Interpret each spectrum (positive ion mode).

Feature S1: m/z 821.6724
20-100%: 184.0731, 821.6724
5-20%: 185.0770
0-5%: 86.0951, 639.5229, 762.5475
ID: Composition C45H94N2O8P+; not identified further. Likely class: Glycerophospholipids. (p = 0.98). RT = 14.5 min

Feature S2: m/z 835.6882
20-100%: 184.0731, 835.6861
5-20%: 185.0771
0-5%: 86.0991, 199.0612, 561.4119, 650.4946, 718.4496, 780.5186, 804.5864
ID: Composition C46H96N2O8P+; not identified further. (p = 0.99). RT = 14.5 min

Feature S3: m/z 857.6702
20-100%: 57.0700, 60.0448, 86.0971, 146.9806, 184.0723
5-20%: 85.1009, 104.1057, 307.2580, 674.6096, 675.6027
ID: Composition C46H95N2NaO8P+; not identified further. This ion alone may not settle the call. (p = 0.95). RT = 14.5 min

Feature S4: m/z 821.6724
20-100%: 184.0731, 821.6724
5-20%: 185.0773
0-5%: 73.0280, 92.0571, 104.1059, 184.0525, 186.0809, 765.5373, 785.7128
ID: Composition C45H94N2O8P+; not identified further. (p = 0.98). RT = 14.7 min

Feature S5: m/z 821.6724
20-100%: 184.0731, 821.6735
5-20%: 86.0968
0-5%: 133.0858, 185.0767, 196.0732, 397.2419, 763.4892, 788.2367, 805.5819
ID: Composition C45H94N2O8P+; not identified further. (p = 0.98). RT = 14.7 min

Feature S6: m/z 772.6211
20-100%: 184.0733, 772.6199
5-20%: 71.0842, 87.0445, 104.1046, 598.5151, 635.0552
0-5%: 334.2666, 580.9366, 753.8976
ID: ether phosphatidylcholine; PC O-36:2; C44H86NO7P; [M+H]+. RT = 14.7 min

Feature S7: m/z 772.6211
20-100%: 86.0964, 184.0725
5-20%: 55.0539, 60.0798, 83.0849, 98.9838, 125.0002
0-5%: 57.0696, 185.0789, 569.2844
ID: Level 3: PC O-36:2 | C44H86NO7P | [M+H]+. RT = 14.7 min

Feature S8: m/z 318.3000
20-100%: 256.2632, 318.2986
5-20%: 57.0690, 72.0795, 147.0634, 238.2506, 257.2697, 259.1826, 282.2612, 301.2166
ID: Main product ions: 256.2632 C16H34NO+, 57.0690 C4H9+. Composition C18H40NO3+; not identified further. (p = 0.99). RT = 14.7 min.
Possible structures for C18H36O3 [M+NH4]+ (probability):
  2-hydroxyoctadecanoate, CCCCCCCCCCCCCCCCC(O)C(=O)O (0.16)
  10(S)-Hydroxyoctadecanoic acid, CCCCCCCCC(O)CCCCCCCCC(=O)O (0.05)
  not listed (0.79)

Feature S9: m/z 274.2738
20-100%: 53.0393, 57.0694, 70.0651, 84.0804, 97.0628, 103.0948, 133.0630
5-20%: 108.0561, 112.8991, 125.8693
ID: Fragments: 57.0694 C4H9+, 53.0393 C4H5+. Composition C16H36NO2+; not identified further. Likely class: Fatty Acyls. (p = 0.95). RT = 14.8 min

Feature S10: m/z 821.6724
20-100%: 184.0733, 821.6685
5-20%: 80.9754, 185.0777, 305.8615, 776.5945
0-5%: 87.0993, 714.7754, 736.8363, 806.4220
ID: Composition C45H94N2O8P+; not identified further. Likely class: Glycerophospholipids. (p = 0.99). RT = 14.8 min

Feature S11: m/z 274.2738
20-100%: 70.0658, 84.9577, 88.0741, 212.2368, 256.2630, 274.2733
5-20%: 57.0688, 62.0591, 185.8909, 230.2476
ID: C16H36NO2+; most likely C16H35NO2 as [M+H]+. No structure assigned. (p = 0.91). RT = 14.8 min.
Possible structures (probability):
  Lauryldiethanolamine, CCCCCCCCCCCCN(CCO)CCO as [M+H]+ (0.34)
  Palmitic acid, CCCCCCCCCCCCCCCC(=O)O as [M+NH4]+ (0.05)
  not listed (0.61)

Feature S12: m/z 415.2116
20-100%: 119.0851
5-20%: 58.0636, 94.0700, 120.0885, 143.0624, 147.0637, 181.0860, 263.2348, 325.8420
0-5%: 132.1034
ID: Peaks explained: 181.0860 C10H13O3+, 119.0851 C9H11+. Composition C24H31O6+; not identified further. (p = 0.91). RT = 14.9 min.
Possible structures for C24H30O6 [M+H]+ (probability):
  Austinoneol, C=C1C2(C)CC3=C(C)C4(C=CC(=O)OC4(C)C)CCC3(C)C1(C(=O)OC)C(=O)C2O (0.14)
  not listed (0.86)

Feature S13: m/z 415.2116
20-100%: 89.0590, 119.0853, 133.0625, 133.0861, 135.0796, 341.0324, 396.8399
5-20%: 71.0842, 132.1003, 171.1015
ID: Main product ions: 171.1015 C9H15O3+, 135.0796 C9H11O+, 119.0853 C9H11+. Composition C24H31O6+; not identified further. (p = 0.96). RT = 15.0 min

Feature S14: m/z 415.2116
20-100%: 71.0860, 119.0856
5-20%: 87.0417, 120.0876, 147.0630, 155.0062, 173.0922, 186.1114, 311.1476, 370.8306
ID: Composition C24H31O6+; not identified further. (p = 0.93). RT = 15.0 min

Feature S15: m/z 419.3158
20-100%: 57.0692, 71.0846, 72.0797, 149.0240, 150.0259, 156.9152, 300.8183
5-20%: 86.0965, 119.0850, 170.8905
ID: Fragments: 71.0846 C5H11+, 57.0692 C4H9+. C26H43O4+; most likely C26H42O4 as [M+H]+. No structure assigned. Likely class: Benzene and substituted derivatives. (p = 0.95). RT = 15.0 min.
Possible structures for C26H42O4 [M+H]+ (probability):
  Maxacalcitol, C=C1C(=CC=C2CCCC3(C)C2CCC3C(C)OCCC(C)(C)O)CC(O)CC1O (0.30)
  Diisononyl phthalate, CC(C)CCCCCCOC(=O)c1ccccc1C(=O)OCCCCCCC(C)C (0.06)
  CC(C)CCCCCCCCOC(=O)c1ccccc1C(=O)OCCCCC(C)C (0.03)
  not listed (0.61)

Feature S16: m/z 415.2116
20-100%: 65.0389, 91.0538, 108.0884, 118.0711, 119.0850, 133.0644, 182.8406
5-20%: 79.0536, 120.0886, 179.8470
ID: Fragments: 119.0850 C9H11+, 91.0538 C7H7+. Composition C24H31O6+; not identified further. (p = 0.95). RT = 15.1 min

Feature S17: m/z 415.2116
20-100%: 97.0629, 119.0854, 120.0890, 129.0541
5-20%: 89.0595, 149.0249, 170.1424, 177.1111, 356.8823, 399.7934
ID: Assigned ions: 129.0541 C6H9O3+, 119.0854 C9H11+. Composition C24H31O6+; not identified further. (p = 0.95). RT = 15.1 min

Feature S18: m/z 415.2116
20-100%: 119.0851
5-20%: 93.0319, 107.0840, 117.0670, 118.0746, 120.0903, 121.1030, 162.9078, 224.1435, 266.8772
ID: Composition C24H31O6+; not identified further. (p = 0.94). RT = 15.2 min

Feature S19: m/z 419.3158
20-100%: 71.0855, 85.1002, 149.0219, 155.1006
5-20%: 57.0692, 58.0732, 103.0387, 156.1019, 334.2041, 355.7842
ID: Fragments: 85.1002 C6H13+, 71.0855 C5H11+, 57.0692 C4H9+. C26H43O4+; most likely C26H42O4 as [M+H]+. No structure assigned. (p = 0.94). RT = 15.3 min.
Possible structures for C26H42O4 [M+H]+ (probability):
  Maxacalcitol, C=C1C(=CC=C2CCCC3(C)C2CCC3C(C)OCCC(C)(C)O)CC(O)CC1O (0.43)
  Diisononyl phthalate, CC(C)CCCCCCOC(=O)c1ccccc1C(=O)OCCCCCCC(C)C (0.11)
  Bis(3,5,5-trimethylhexyl) phthalate, CC(CCOC(=O)c1ccccc1C(=O)OCCC(C)CC(C)(C)C)CC(C)(C)C (0.06)
  not listed (0.40)

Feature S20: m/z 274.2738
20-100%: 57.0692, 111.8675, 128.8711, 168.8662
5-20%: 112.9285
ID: Composition C16H36NO2+; not identified further. (p = 1.00). RT = 15.3 min

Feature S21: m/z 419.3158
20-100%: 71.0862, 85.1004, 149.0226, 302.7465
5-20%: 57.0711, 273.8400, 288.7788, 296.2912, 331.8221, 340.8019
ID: C26H43O4+; most likely C26H42O4 as [M+H]+. No structure assigned. Likely class: Benzene and substituted derivatives. (p = 0.94). RT = 15.4 min.
Possible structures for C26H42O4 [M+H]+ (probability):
  Maxacalcitol, C=C1C(=CC=C2CCCC3(C)C2CCC3C(C)OCCC(C)(C)O)CC(O)CC1O (0.30)
  Diisononyl phthalate, CC(C)CCCCCCOC(=O)c1ccccc1C(=O)OCCCCCCC(C)C (0.15)
  Bis(3,5,5-trimethylhexyl) phthalate, CC(CCOC(=O)c1ccccc1C(=O)OCCC(C)CC(C)(C)C)CC(C)(C)C (0.04)
  not listed (0.51)

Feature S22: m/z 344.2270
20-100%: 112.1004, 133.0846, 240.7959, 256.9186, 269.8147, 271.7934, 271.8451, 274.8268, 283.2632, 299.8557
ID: Unknown. RT = 15.4 min

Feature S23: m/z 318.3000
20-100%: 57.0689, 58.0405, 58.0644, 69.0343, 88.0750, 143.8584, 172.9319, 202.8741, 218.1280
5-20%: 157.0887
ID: Composition C18H40NO3+; not identified further. (p = 0.95). RT = 15.5 min.
Possible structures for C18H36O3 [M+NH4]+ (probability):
  2-hydroxyoctadecanoate, CCCCCCCCCCCCCCCCC(O)C(=O)O (0.30)
  not listed (0.70)

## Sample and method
Organism or sample type: Tunicata
Instrument: 6545 Q-TOF LC/MS
Preparation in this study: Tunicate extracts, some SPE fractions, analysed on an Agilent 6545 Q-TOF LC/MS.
Method: Agilent 6545 Q-TOF LC/MS
Material: tunicate
Title: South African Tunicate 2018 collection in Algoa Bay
